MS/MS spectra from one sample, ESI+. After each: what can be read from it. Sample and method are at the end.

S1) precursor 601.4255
strong (>30%): 283.205 [C20H27O+]
medium (5-30%): 109.101 [C8H13+] 127.111 143.085 145.100 157.101 169.101 183.116 185.132 197.132 209.132 [C16H17+] 265.195 [C20H25+] 299.201 [C20H27O2+] 301.216 [C20H29O2+] 583.413 [C40H55O3+] 601.423 [C40H57O4+ (precursor)]
weak (<5%): 171.116 281.190 [C20H25O+]
What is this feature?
Ion formula C40H57O4+; adduct and structure open. Retention time: 903 s.

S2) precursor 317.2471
strong (>30%): 91.054 [C7H7+] 105.069 [C8H9+] 145.100 285.220 [C20H29O+] 317.246 [C21H33O2+ (precursor)]
medium (5-30%): 81.070 [C6H9+] 95.085 [C7H11+] 107.085 [C8H11+] 119.085 [C9H11+] 131.085 135.080 [C9H11O+] 141.070 [C11H9+] 157.101 159.116 169.101 183.117 267.211 [C20H27+] 301.216 [C20H29O2+]
Which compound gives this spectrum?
Ion formula C21H33O2+; adduct and structure open. Retention time: 906 s.

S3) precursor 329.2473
strong (>30%): 81.070 [C6H9+] 105.070 [C8H9+] 107.085 [C8H11+] 109.101 [C8H13+] 119.085 [C9H11+] 131.085 145.101 147.117 157.101 159.117 161.132 [C12H17+] 171.117 185.132 187.148 213.164 [C16H21+] 269.227 [C20H29+] 329.248 [C22H33O2+ (precursor)]
medium (5-30%): 133.101
Best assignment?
Ion formula C22H33O2+; adduct and structure open. Retention time: 911 s.

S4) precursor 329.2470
strong (>30%): 81.069 [C6H9+] 105.069 [C8H9+] 107.085 [C8H11+] 109.101 [C8H13+] 119.085 [C9H11+] 131.085 145.101 147.117 157.101 159.117 161.132 [C12H17+] 171.117 187.148 213.164 [C16H21+] 269.227 [C20H29+] 329.248 [C22H33O2+ (precursor)]
medium (5-30%): 133.101 185.132
What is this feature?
Ion formula C22H33O2+; adduct and structure open. Retention time: 912 s.

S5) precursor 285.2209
strong (>30%): 145.101 285.221 [C20H29O+ (precursor)]
medium (5-30%): 69.069 [C5H9+] 105.069 [C8H9+] 119.085 [C9H11+] 127.111 131.085 133.101 143.085 157.101 159.116 161.096 [C11H13O+] 169.101 171.116 185.132 199.148 267.210 [C20H27+] 283.205
Annotation?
Ion formula C20H29O+; adduct and structure open. Retention time: 915 s.

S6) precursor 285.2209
strong (>30%): 145.101 285.221 [C20H29O+ (precursor)]
medium (5-30%): 69.069 [C5H9+] 105.070 [C8H9+] 119.085 [C9H11+] 127.111 131.085 143.085 157.101 159.117 169.101 171.117 183.116 185.132 199.148 211.148 267.211 [C20H27+] 283.205
Best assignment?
Ion formula C20H29O+; adduct and structure open. Retention time: 916 s.

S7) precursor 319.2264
strong (>30%): 135.080 [C9H11O+] 145.101 157.101 319.227 [C20H31O3+ (precursor)]
medium (5-30%): 91.054 [C7H7+] 95.048 [C6H7O+] 105.070 [C8H9+] 109.101 [C8H13+] 119.085 [C9H11+] 127.111 143.086 159.116 169.101 183.117 197.132 283.206 [C20H27O+] 301.216 [C20H29O2+] 317.211
What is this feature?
Ion formula C20H31O3+; adduct and structure open. Retention time: 917 s.

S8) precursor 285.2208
strong (>30%): 145.101 157.101 285.221 [C20H29O+ (precursor)]
medium (5-30%): 105.069 [C8H9+] 119.085 [C9H11+] 127.111 131.085 143.085 146.105 159.117 169.101 171.117 183.117 185.132 199.148 211.148 267.211 [C20H27+] 283.205
Best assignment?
Ion formula C20H29O+; adduct and structure open. Retention time: 918 s.

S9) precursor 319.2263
strong (>30%): 135.080 [C9H11O+] 145.101 157.101 319.226 [C20H31O3+ (precursor)]
medium (5-30%): 81.069 [C6H9+] 95.049 [C6H7O+] 105.070 [C8H9+] 109.101 [C8H13+] 119.085 [C9H11+] 123.080 [C8H11O+] 127.111 149.096 [C10H13O+] 159.117 171.117 183.117 283.206 [C20H27O+] 301.216 [C20H29O2+] 317.210
What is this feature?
Ion formula C20H31O3+; adduct and structure open. Retention time: 918 s.

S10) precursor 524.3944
strong (>30%): 522.379 524.395 [C30H54NO6+ (precursor)]
medium (5-30%): 93.070 [C7H9+] 100.112 [C6H14N+] 144.102 [C7H14NO2+] 236.150
weak (<5%): 81.069 [C6H9+]
What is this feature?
lyso-DGTS or lyso-DGTA betaine lipid; LDGTS 20:3; C30H53NO6; [M+H]+. Retention time: 928 s.

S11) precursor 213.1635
strong (>30%): 157.101 213.164 [C16H21+ (precursor)]
medium (5-30%): 129.069 [C10H9+] 142.078 [C11H10+•] 169.101 171.117 211.148
weak (<5%): 183.114
Best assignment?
Ion formula C16H21+; adduct and structure open. Retention time: 929 s.

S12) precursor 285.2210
strong (>30%): 105.069 [C8H9+] 145.101 157.101 159.116 283.205 285.221 [C20H29O+ (precursor)]
medium (5-30%): 81.069 [C6H9+] 109.101 [C8H13+] 119.085 [C9H11+] 127.111 131.085 143.085 169.101 171.116 183.116 185.132 199.147 267.210 [C20H27+]
What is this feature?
Ion formula C20H29O+; adduct and structure open. Retention time: 930 s.

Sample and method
Species: Dictyota pinnatifida
Mass spectrometer: impact II
Preparation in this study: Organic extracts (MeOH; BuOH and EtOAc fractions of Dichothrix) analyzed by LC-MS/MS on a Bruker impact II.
Project: Sea Urchin Feeding studies
